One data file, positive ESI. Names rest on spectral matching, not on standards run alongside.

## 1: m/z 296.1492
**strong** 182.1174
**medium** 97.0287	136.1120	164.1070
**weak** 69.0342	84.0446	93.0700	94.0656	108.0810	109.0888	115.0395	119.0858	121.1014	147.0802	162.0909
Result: Composition C15H22NO5+; not identified further. Observed at 143 s.
Peaks:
  94.0656 = C6H8N+
  97.0287 = C5H5O2+
  108.0810 = C7H10N+
  115.0395 = C5H7O3+
  119.0858 = C9H11+
  136.1120 = C9H14N+
  164.1070 = C10H14NO+
  182.1174 = C10H16NO2+

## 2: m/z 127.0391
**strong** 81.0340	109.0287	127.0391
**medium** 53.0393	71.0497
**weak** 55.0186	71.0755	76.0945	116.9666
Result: Composition C6H7O3+; not identified further. Observed at 149 s.
Peaks:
  53.0393 = C4H5+
  55.0186 = C3H3O+
  71.0497 = C4H7O+
  81.0340 = C5H5O+
  109.0287 = C6H5O2+
  127.0391 = C6H7O3+ (precursor)

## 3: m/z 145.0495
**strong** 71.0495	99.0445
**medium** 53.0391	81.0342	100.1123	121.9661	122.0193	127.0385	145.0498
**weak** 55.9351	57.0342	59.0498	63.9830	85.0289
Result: Composition C6H9O4+; not identified further. May be an in-source fragment. Observed at 161 s.
Peaks:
  53.0391 = C4H5+
  57.0342 = C3H5O+
  59.0498 = C3H7O+
  71.0495 = C4H7O+
  81.0342 = C5H5O+
  85.0289 = C4H5O2+
  99.0445 = C5H7O2+
  127.0385 = C6H7O3+
  145.0498 = C6H9O4+ (precursor)

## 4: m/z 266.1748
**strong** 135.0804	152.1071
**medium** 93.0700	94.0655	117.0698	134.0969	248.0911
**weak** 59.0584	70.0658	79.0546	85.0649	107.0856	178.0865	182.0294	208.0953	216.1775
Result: Composition C15H24NO3+; not identified further. Observed at 163 s.
Peaks:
  70.0658 = C4H8N+
  79.0546 = C6H7+
  85.0649 = C5H9O+
  93.0700 = C7H9+
  94.0655 = C6H8N+
  107.0856 = C8H11+
  117.0698 = C9H9+
  134.0969 = C9H12N+
  135.0804 = C9H11O+
  152.1071 = C9H14NO+
  178.0865 = C10H12NO2+

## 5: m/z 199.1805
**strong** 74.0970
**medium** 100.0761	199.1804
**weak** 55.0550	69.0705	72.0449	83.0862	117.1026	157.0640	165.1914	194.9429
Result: Ion C11H23N2O+, likely [M+H]+ of C11H22N2O; structure open. Class: Organic carbonic acids and derivatives. Observed at 153 s.
Peaks:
  74.0970 = C4H12N+
  83.0862 = C6H11+
  100.0761 = C5H10NO+
  199.1804 = C11H23N2O+ (precursor)
Chance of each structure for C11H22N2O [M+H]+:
  0.20 3-cyclohexyl-1,1-diethylurea, CCN(CC)C(=O)NC1CCCCC1
  0.80 something else

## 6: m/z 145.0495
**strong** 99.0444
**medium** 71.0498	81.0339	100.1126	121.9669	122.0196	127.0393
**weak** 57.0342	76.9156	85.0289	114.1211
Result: Composition C6H9O4+; not identified further. May be an in-source fragment. Observed at 155 s.
Peaks:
  57.0342 = C3H5O+
  71.0498 = C4H7O+
  81.0339 = C5H5O+
  85.0289 = C4H5O2+
  99.0444 = C5H7O2+
  127.0393 = C6H7O3+

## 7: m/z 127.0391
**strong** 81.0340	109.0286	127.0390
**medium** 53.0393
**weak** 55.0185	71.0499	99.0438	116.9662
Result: Composition C6H7O3+; not identified further. Observed at 144 s.
Peaks:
  53.0393 = C4H5+
  55.0185 = C3H3O+
  71.0499 = C4H7O+
  81.0340 = C5H5O+
  99.0438 = C5H7O2+
  109.0286 = C6H5O2+
  127.0390 = C6H7O3+ (precursor)

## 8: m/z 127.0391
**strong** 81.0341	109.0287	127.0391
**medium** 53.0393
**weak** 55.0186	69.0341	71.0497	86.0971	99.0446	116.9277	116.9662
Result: Composition C6H7O3+; not identified further. Observed at 160 s.
Peaks:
  53.0393 = C4H5+
  55.0186 = C3H3O+
  69.0341 = C4H5O+
  71.0497 = C4H7O+
  81.0341 = C5H5O+
  99.0446 = C5H7O2+
  109.0287 = C6H5O2+
  127.0391 = C6H7O3+ (precursor)

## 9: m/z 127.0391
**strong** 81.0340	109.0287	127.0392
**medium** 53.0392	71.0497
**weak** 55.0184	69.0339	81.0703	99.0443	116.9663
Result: Composition C6H7O3+; not identified further. Observed at 155 s.
Peaks:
  53.0392 = C4H5+
  55.0184 = C3H3O+
  69.0339 = C4H5O+
  71.0497 = C4H7O+
  81.0340 = C5H5O+
  99.0443 = C5H7O2+
  109.0287 = C6H5O2+
  127.0392 = C6H7O3+ (precursor)

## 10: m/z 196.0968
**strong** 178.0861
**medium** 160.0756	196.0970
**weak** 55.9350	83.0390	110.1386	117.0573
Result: Ion C10H14NO3+, likely [M+H]+ of C10H13NO3; structure open. Observed at 148 s.
Peaks:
  160.0756 = C10H10NO+
  178.0861 = C10H12NO2+
  196.0970 = C10H14NO3+ (precursor)
Chance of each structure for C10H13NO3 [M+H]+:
  0.09 3-amino-4-hydroxy-2-propylbenzoic acid, CCCc1c(C(=O)O)ccc(O)c1N
  0.05 N-methyl-4,6,7-trihydroxy-1,2,3,4-tetrahydroisoquinoline, CN1Cc2cc(O)c(O)cc2C(O)C1
  0.86 something else

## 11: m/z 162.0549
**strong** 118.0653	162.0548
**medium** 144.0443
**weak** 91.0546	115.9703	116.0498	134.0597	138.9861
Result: Neutral formula C9H7NO2 ([M+H]+); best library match Indole-3-carboxylic acid, SMILES O=C(O)c1c[nH]c2ccccc12. (Organoheterocyclic compounds / Indoles and derivatives). Observed at 144 s.
Peaks:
  91.0546 = C7H7+
  116.0498 = C8H6N+
  118.0653 = C8H8N+
  134.0597 = C8H8NO+
  144.0443 = C9H6NO+
  162.0548 = C9H8NO2+ (precursor)

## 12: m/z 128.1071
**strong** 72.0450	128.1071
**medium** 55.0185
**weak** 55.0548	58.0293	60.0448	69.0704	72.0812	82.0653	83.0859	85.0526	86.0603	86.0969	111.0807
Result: Composition C7H14NO+; not identified further. Class: Carboxylic acids and derivatives. Observed at 142 s.
Peaks:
  55.0185 = C3H3O+
  58.0293 = C2H4NO+
  69.0704 = C5H9+
  72.0450 = C3H6NO+
  72.0812 = C4H10N+
  128.1071 = C7H14NO+ (precursor)

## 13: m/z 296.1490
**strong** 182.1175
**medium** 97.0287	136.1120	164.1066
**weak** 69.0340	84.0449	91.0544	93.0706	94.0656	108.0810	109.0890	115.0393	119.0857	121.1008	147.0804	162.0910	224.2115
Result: Composition C15H22NO5+; not identified further. Observed at 138 s.
Peaks:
  94.0656 = C6H8N+
  97.0287 = C5H5O2+
  108.0810 = C7H10N+
  115.0393 = C5H7O3+
  119.0857 = C9H11+
  136.1120 = C9H14N+
  164.1066 = C10H14NO+
  182.1175 = C10H16NO2+

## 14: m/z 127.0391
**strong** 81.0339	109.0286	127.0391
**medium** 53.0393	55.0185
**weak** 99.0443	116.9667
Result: Composition C6H7O3+; not identified further. Observed at 166 s.
Peaks:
  53.0393 = C4H5+
  55.0185 = C3H3O+
  81.0339 = C5H5O+
  99.0443 = C5H7O2+
  109.0286 = C6H5O2+
  127.0391 = C6H7O3+ (precursor)

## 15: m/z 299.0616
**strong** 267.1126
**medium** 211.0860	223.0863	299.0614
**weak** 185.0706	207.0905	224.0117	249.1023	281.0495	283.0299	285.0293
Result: Unknown. Observed at 143 s.

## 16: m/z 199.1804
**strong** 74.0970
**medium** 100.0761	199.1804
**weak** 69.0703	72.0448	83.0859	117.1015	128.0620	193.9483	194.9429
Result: Ion C11H23N2O+, likely [M+H]+ of C11H22N2O; structure open. Class: Organic carbonic acids and derivatives. Observed at 147 s.
Peaks:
  72.0448 = C3H6NO+
  74.0970 = C4H12N+
  83.0859 = C6H11+
  100.0761 = C5H10NO+
  199.1804 = C11H23N2O+ (precursor)
Chance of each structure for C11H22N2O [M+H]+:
  0.20 3-cyclohexyl-1,1-diethylurea, CCN(CC)C(=O)NC1CCCCC1
  0.80 something else

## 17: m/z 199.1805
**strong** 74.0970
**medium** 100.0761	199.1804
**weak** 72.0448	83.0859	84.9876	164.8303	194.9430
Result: Ion C11H23N2O+, likely [M+H]+ of C11H22N2O; structure open. Class: Organic carbonic acids and derivatives. Observed at 142 s.
Peaks:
  72.0448 = C3H6NO+
  74.0970 = C4H12N+
  83.0859 = C6H11+
  100.0761 = C5H10NO+
  199.1804 = C11H23N2O+ (precursor)
Chance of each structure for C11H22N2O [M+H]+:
  0.20 3-cyclohexyl-1,1-diethylurea, CCN(CC)C(=O)NC1CCCCC1
  0.80 something else

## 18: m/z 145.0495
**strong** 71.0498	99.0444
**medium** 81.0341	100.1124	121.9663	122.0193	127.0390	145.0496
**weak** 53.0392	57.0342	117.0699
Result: Composition C6H9O4+; not identified further. May be an in-source fragment. Observed at 136 s.
Peaks:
  53.0392 = C4H5+
  57.0342 = C3H5O+
  71.0498 = C4H7O+
  81.0341 = C5H5O+
  99.0444 = C5H7O2+
  127.0390 = C6H7O3+
  145.0496 = C6H9O4+ (precursor)

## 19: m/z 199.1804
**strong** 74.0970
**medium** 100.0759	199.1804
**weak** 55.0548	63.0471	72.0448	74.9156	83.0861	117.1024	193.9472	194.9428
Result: Ion C11H23N2O+, likely [M+H]+ of C11H22N2O; structure open. Class: Organic carbonic acids and derivatives. Observed at 137 s.
Peaks:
  72.0448 = C3H6NO+
  74.0970 = C4H12N+
  83.0861 = C6H11+
  100.0759 = C5H10NO+
  199.1804 = C11H23N2O+ (precursor)
Chance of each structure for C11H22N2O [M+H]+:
  0.20 3-cyclohexyl-1,1-diethylurea, CCN(CC)C(=O)NC1CCCCC1
  0.80 something else

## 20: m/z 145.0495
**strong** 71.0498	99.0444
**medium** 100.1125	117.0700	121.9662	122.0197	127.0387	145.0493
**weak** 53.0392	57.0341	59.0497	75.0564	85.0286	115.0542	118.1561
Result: Composition C6H9O4+; not identified further. May be an in-source fragment. Observed at 141 s.
Peaks:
  53.0392 = C4H5+
  57.0341 = C3H5O+
  59.0497 = C3H7O+
  71.0498 = C4H7O+
  85.0286 = C4H5O2+
  99.0444 = C5H7O2+
  127.0387 = C6H7O3+
  145.0493 = C6H9O4+ (precursor)

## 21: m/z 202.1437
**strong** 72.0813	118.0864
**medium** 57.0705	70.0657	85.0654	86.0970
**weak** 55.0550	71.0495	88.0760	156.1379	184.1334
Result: Composition C10H20NO3+; not identified further. Class: Carboxylic acids and derivatives. Observed at 159 s.
Peaks:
  57.0705 = C4H9+
  70.0657 = C4H8N+
  71.0495 = C4H7O+
  72.0813 = C4H10N+
  85.0654 = C5H9O+
  86.0970 = C5H12N+
  88.0760 = C4H10NO+
  118.0864 = C5H12NO2+
  156.1379 = C9H18NO+
  184.1334 = C10H18NO2+

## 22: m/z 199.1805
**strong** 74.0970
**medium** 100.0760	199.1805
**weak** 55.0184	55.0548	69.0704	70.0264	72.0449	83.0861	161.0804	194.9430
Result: Ion C11H23N2O+, likely [M+H]+ of C11H22N2O; structure open. Class: Organic carbonic acids and derivatives. Observed at 158 s.
Peaks:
  72.0449 = C3H6NO+
  74.0970 = C4H12N+
  83.0861 = C6H11+
  100.0760 = C5H10NO+
  199.1805 = C11H23N2O+ (precursor)
Chance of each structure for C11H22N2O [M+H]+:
  0.20 3-cyclohexyl-1,1-diethylurea, CCN(CC)C(=O)NC1CCCCC1
  0.80 something else

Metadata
The study covers: Botrytis cinerea, Bacillus subtilis
Instrument: Q Exactive HF
Method: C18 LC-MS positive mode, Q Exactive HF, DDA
Study: Botrytis-Bacillus - Interaction
Tags: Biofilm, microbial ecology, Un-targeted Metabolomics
